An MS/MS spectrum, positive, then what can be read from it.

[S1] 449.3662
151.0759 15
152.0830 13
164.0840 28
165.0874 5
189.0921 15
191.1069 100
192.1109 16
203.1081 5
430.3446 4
Likely formula C28H48O4 ([M+H]+, ion C28H49O4+). Class: Prenol lipids. Observed at 9.4 min.
Peak assignments: 151.0759 = C9H11O2+ | 152.0830 = C9H12O2+• | 164.0840 = C10H12O2+• | 189.0921 = C12H13O2+ | 191.1069 = C12H15O2+ | 203.1081 = C13H15O2+

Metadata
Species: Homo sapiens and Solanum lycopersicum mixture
Instrument: maXis
Extract: 70/30 methanol/water, SPE Oasis HLB
Material: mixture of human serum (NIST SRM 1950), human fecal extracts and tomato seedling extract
Serum percent: 0
Data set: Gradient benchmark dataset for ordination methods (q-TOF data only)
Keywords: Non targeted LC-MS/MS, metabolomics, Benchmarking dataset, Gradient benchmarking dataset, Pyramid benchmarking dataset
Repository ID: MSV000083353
